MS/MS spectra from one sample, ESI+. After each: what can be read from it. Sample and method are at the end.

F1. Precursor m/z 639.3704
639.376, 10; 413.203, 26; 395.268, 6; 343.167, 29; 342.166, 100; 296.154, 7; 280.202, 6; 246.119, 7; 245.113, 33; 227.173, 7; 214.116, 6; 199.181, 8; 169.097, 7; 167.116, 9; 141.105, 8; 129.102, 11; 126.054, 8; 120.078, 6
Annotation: C30H51N6O9+; most likely C30H50N6O9 as [M+H]+. No structure assigned. Class: Polypeptides. RT 3.3 min.
Peak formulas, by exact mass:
- 129.102: C6H13N2O+
- 169.097: C8H13N2O2+
- 199.181: C11H23N2O+
- 280.202: C15H26N3O2+
- 342.166: C15H24N3O6+
- 395.268: C25H35N2O2+
- 413.203: C18H29N4O7+
- 639.376: C30H51N6O9+ precursor

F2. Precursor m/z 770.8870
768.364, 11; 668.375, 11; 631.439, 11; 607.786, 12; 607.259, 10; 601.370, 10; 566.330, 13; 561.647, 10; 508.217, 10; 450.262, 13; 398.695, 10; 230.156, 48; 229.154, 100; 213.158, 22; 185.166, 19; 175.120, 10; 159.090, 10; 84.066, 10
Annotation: Unassigned. RT 3.7 min.

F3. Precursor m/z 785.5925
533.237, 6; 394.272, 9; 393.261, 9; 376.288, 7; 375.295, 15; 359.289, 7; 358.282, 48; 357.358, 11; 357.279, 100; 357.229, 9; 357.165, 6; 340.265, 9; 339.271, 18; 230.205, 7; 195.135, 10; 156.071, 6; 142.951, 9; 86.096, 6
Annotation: Ion formula C48H81O8+; adduct and structure open. RT 6.4 min.
Peak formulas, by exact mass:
- 357.229: C19H33O6+
- 357.279: C24H37O2+

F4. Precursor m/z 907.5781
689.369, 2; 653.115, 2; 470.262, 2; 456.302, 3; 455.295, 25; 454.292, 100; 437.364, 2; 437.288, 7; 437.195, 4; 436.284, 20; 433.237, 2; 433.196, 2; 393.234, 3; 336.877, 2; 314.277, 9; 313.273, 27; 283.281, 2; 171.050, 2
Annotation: Ion formula C42H89N2O14P2+; adduct and structure open. Class: Glycerophospholipids. RT 6.7 min.
Peak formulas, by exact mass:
- 313.273: C19H37O3+

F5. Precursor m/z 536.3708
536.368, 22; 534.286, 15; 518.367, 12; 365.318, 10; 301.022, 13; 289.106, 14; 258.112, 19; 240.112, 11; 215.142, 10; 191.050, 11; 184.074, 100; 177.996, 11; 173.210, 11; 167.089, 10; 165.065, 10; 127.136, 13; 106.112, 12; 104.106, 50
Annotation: lysophosphatidylcholine; LPC 19:1; C27H54NO7P; [M+H]+. RT 7.3 min.
Peak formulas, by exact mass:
- 104.106: C5H14NO+
- 184.074: C5H15NO4P+
- 215.142: C15H19O+
- 365.318: C20H46O3P+
- 536.368: C27H55NO7P+ precursor

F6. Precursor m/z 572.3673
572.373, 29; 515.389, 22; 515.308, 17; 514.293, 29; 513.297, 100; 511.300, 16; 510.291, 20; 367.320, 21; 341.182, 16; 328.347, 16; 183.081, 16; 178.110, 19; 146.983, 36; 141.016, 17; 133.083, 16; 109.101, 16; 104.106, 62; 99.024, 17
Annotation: Ion formula C28H56NNaO7P+; adduct and structure open. Class: Glycerophospholipids. RT 7.6 min.
Peak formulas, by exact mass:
- 109.101: C8H13+
- 141.016: C4H6NaO4+
- 146.983: C2H5NaO4P+
- 183.081: C13H11O+
- 513.297: C25H47NaO7P+ (C3H9N lost)
- 514.293: C24H46NNaO7P+ (C4H10 lost)
- 515.308: C25H49NaO7P+ (C3H7N lost)
- 572.373: C28H56NNaO7P+ precursor

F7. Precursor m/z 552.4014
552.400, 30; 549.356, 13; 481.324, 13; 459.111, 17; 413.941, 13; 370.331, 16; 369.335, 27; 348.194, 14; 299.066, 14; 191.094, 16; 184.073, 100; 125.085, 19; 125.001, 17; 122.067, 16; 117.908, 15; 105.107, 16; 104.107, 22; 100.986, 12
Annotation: lysophosphatidylcholine; LPC 20:0; C28H58NO7P; [M+H]+. RT 8.2 min.
Peak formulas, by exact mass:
- 100.986: C3HO4+
- 104.107: C5H14NO+
- 184.073: C5H15NO4P+
- 191.094: C11H13NO2+•
- 369.335: C23H45O3+
- 370.331: C22H44NO3+
- 552.400: C28H59NO7P+ precursor

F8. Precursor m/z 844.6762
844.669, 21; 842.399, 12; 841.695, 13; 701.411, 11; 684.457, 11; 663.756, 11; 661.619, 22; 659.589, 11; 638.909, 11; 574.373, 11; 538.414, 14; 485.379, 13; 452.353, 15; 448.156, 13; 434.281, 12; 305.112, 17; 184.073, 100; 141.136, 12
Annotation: Lipid: PC 40:1 (C48H94NO8P, [M+H]+). RT 8.3 min.
Peak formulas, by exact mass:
- 184.073: C5H15NO4P+
- 434.281: C25H41NO3P+
- 452.353: C30H46NO2+
- 538.414: C32H59O4P+•
- 661.619: C46H79NO+•
- 844.669: C48H95NO8P+ precursor

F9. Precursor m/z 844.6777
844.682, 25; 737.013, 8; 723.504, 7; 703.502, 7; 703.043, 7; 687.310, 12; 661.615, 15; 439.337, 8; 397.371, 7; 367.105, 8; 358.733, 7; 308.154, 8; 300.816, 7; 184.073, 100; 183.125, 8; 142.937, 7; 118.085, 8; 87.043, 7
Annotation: [M+H]+ of PC 40:1, C48H94NO8P (rule-based lipid annotation). RT 9.3 min.
Peak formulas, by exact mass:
- 87.043: C4H7O2+
- 184.073: C5H15NO4P+
- 439.337: C33H43+
- 661.615: C43H81O4+
- 844.682: C48H95NO8P+ precursor

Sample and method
Organism or sample type: Mus musculus
Acquired on: maXis
Study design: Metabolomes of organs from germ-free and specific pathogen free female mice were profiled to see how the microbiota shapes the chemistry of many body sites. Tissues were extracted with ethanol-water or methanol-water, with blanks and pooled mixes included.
Sex: female
Genotype: specific pathogen free
Method: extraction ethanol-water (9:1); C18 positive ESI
Extract: ethanol-water (9:1)
Health: healthy
Data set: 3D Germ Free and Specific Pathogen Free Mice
Keywords: mouse
